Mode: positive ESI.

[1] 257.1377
**Vs above 70% of base peak** 81.0700 [C6H9+ (loss of C7H12O5)] 109.0648 [C7H9O+ (loss of C6H12O4)] 153.0910 [C9H13O2+ (loss of C4H8O3)] 95.0491 [C6H7O+ (loss of C7H14O4)] 101.0597 [C5H9O2+ (loss of C8H12O3)] 99.0441 [C5H7O2+ (loss of C8H14O3)] 111.0804 [C7H11O+ (loss of C6H10O4)] 221.1171 [C13H17O3+ (loss of 2 H2O)] 179.1066 [C11H15O2+ (loss of C2H6O3)] 239.1272 [C13H19O4+ (loss of H2O)]
**S 30-70%** 137.0961 [C9H13O+ (loss of C4H8O4)] 95.0855 [C7H11+ (loss of C6H10O5)] 97.0648 [C6H9O+ (loss of C7H12O4)] 107.0855 [C8H11+ (loss of C5H10O5)] 141.0909 [C8H13O2+ (loss of C5H8O3)] 71.0494 [C4H7O+ (loss of C9H14O4)] 83.0492 [C5H7O+ (loss of C8H14O4)] 123.0804 133.1012 119.0854 [C9H11+ (loss of C4H10O5)] 203.1065 [C13H15O2+ (loss of 3 H2O)] 151.1117 [C10H15O+ (loss of C3H6O4)] 125.0961 93.0699 [C7H9+ (loss of C6H12O5)] 127.0753 [C7H11O2+ (loss of C6H10O3)] 193.1219 [C12H17O2+ (loss of CH2O2 + H2O)] 135.0805 175.1116 [C12H15O+ (loss of CH6O4)]
Call: Composition C13H21O5+; not identified further. This ion alone may not settle the call. (p = 0.97). It comes off at 2.0 min.

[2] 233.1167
**Vs above 70% of base peak** 233.1171 [precursor]
**S 30-70%** 173.0958 [C12H13O+ (loss of C2H4O2)] 201.0910 [C13H13O2+ (loss of CH4O)] 145.0649 [C10H9O+ (loss of C4H8O2)] 217.1072
**M 10-30%** 107.0855 [C8H11+ (loss of C6H6O3)] 59.0496 [C3H7O+ (loss of C11H10O2)] 125.0961 145.1012 [C11H13+ (loss of C3H4O3)] 71.0495 [C4H7O+ (loss of C10H10O2)] 158.0724 [C11H10O+•] 141.0698 [C11H9+ (loss of C3H8O3)] 192.0783 [C11H12O3+•] 81.0700 [C6H9+ (loss of C8H8O3)] 187.1116 [C13H15O+ (loss of CH2O2)] 215.1069 [C14H15O2+ (loss of H2O)] 173.0809 93.0699 [C7H9+ (loss of C7H8O3)] 174.1003
**W below 10%** 169.0645 [C12H9O+ (loss of C2H8O2)] 173.0604 [C11H9O2+ (loss of C3H8O)] 83.0493 [C5H7O+ (loss of C9H10O2)] 95.0856 [C7H11+ (loss of C7H6O3)] 202.0943 87.0441 [C4H7O2+ (loss of C10H10O)] 105.0699 [C8H9+ (loss of C6H8O3)] 205.0859 [C12H13O3+ (loss of C2H4)] 97.1011 [C7H13+ (loss of C7H4O3)]
Call: Composition C14H17O3+; not identified further. (p = 1.00). It comes off at 2.0 min.

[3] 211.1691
**Vs above 70% of base peak** 125.0596 [C7H9O2+ (loss of C6H14)] 95.0855 [C7H11+ (loss of C6H12O2)] 109.1011 [C8H13+ (loss of C5H10O2)] 135.1167 [C10H15+ (loss of C3H8O2)]
**S 30-70%** 193.1222 165.1273 [C11H17O+ (loss of C2H6O)] 81.0700 [C6H9+ (loss of C7H14O2)] 123.0803
**M 10-30%** 133.1011 71.0494 [C4H7O+ (loss of C9H16O)] 119.0855 107.0854 [C8H11+ (loss of C5H12O2)] 175.1480 [C13H19+ (loss of 2 H2O)] 97.0647 [C6H9O+ (loss of C7H14O)] 93.0698 [C7H9+ (loss of C6H14O2)] 137.0960 [C9H13O+ (loss of C4H10O)] 99.0803 [C6H11O+ (loss of C7H12O)] 193.1585 [C13H21O+ (loss of H2O)] 175.1118 147.1167 [C11H15+ (loss of C2H8O2)] 121.0647 151.1117 [C10H15O+ (loss of C3H8O)] 121.1011 109.0647 [C7H9O+ (loss of C6H14O)] 183.1379 [C11H19O2+ (loss of C2H4)] 69.0701 [C5H9+ (loss of C8H14O2)] 105.0698 [C8H9+ (loss of C5H14O2)] 123.1167 [C9H15+ (loss of C4H8O2)]
Call: Composition C13H23O2+; not identified further. (p = 1.00). It comes off at 2.1 min.

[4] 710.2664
**Vs above 70% of base peak** 181.0495 [C9H9O4+]
**M 10-30%** 167.0703 [C9H11O3+] 137.0597 [C8H9O2+]
**W below 10%** 199.0600 [C9H11O5+] 182.0528 343.1024 [C15H19O9+] 325.0913 [C15H17O8+] 303.1218 155.0703 140.0466 315.1222 81.0336 168.0737 109.0284 138.0629 163.0754 283.0976
Call: Ion C33H44NO16+, likely [M+NH4]+ of C33H40O16; structure open. Class: Tannins. (p = 0.99). It comes off at 2.1 min.

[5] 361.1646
**Vs above 70% of base peak** 181.0858 [C10H13O3+ (loss of C10H12O3)] 189.0909 [C12H13O2+ (loss of C8H12O4)] 181.0497 [C9H9O4+ (loss of C11H16O2)] 167.0703 [C9H11O3+ (loss of C11H14O3)]
**S 30-70%** 143.1067 [C8H15O2+] 125.0960 163.0754 [C10H11O2+ (loss of C10H14O4)] 107.0855 [C8H11+] 59.0496 [C3H7O+] 125.0598 [C7H9O2+] 99.0440 [C5H7O2+] 95.0491 [C6H7O+] 151.0754 [C9H11O2+] 123.0804 309.1689 95.0855 [C7H11+] 161.0596 [C10H9O2+] 137.0597 [C8H9O2+]
**M 10-30%** 121.0647 [C8H9O+] 141.0909 [C8H13O2+] 109.0648 [C7H9O+] 285.1114 [C17H17O4+ (loss of C3H8O2)] 165.0911 [C10H13O2+ (loss of C10H12O4)] 93.0699 [C7H9+] 71.0494 [C4H7O+] 291.1587 [C17H23O4+ (loss of C3H2O2)] 109.1012 [C8H13+] 81.0700 [C6H9+]
Call: Composition C20H25O6+; not identified further. (p = 1.00). It comes off at 2.1 min.

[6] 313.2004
**Vs above 70% of base peak** 209.1172 [C12H17O3+ (loss of C5H12O2)]
**S 30-70%** 151.0390 [C8H7O3+ (loss of C9H22O2)] 125.0597 [C7H9O2+ (loss of C10H20O3)]
**M 10-30%** 127.1117 [C8H15O+ (loss of C9H14O4)] 191.1066 163.1117 [C11H15O+ (loss of C6H14O4)] 95.0855 [C7H11+] 71.0494 [C4H7O+] 210.1207 121.1011 155.1066 [C9H15O2+ (loss of C8H14O3)] 69.0337 [C4H5O+] 181.1222 [C11H17O2+ (loss of C6H12O3)] 277.1788 [C17H25O3+ (loss of 2 H2O)] 125.0960
**W below 10%** 97.0648 [C6H9O+] 107.0855 [C8H11+] 99.0440 [C5H7O2+] 123.0804 109.0648 [C7H9O+] 93.0699 [C7H9+] 99.0804 [C6H11O+] 135.1167 [C10H15+ (loss of C7H14O5)] 149.0962 119.0854 [C9H11+ (loss of C8H18O5)] 179.1066 [C11H15O2+ (loss of C6H14O3)] 121.0648 [C8H9O+ (loss of C9H20O4)] 173.0961
Call: Composition C17H29O5+; not identified further. (p = 0.99). It comes off at 2.1 min.

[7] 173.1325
**Vs above 70% of base peak** 173.1326 [precursor]
**S 30-70%** 131.0856 [C10H11+ (loss of C3H6)]
**M 10-30%** 145.1012 [C11H13+ (loss of C2H4)] 145.0649 117.0699 [C9H9+ (loss of C4H8)] 158.1090 [C12H14+•] 115.0542 [C9H7+ (loss of C4H10)]
**W below 10%** 95.0855 [C7H11+ (loss of C6H6)] 142.0645 81.0701 [C6H9+ (loss of C7H8)] 151.0699 87.0441 119.0855 [C9H11+ (loss of C4H6)] 132.0889 105.0700 [C8H9+ (loss of C5H8)] 67.0546 [C5H7+ (loss of C8H10)] 109.1011 [C8H13+ (loss of C5H4)] 127.0754 56.9653 155.0600 55.0547 [C4H7+ (loss of C9H10)] 149.0121 143.0856 [C11H11+ (loss of C2H6)] 71.0495 91.0542 [C7H7+ (loss of C6H10)] 93.0700 [C7H9+ (loss of C6H8)] 113.0960 146.1048
Call: Composition C13H17+; not identified further. (p = 0.99). It comes off at 2.2 min.

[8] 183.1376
**Vs above 70% of base peak** 123.1167 [C9H15+ (loss of C2H4O2)] 95.0855 [C7H11+ (loss of C4H8O2)]
**S 30-70%** 141.1273 [C9H17O+ (loss of C2H2O)] 125.0960 89.0597 71.0494 [C4H7O+ (loss of C7H12O)]
**M 10-30%** 81.0700 [C6H9+ (loss of C5H10O2)] 123.0805 125.0597 [C7H9O2+ (loss of C4H10)] 124.1201
**W below 10%** 121.1011 107.0855 [C8H11+ (loss of C3H8O2)] 165.0910 165.1274 [C11H17O+ (loss of H2O)] 183.1378 [precursor] 137.0961 [C9H13O+ (loss of C2H6O)] 97.0647 [C6H9O+ (loss of C5H10O)] 151.0697 95.0491 [C6H7O+ (loss of C5H12O)] 93.0699 [C7H9+ (loss of C4H10O2)] 96.0888 123.0441 67.0545 [C5H7+ (loss of C6H12O2)] 99.0440 [C5H7O2+ (loss of C6H12)] 119.0855 [C9H11+ (loss of C2H8O2)] 142.1308 142.0644 147.0804
Call: Composition C11H19O2+; not identified further. (p = 1.00). It comes off at 2.2 min.

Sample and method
Source: Homo sapiens
Acquired on: Q Exactive
Run details: material: oral cavity swab; time: day 8; extract: ethanol-water (9:1); method: C18 reverse phase, positive ESI, Q Exactive
MassIVE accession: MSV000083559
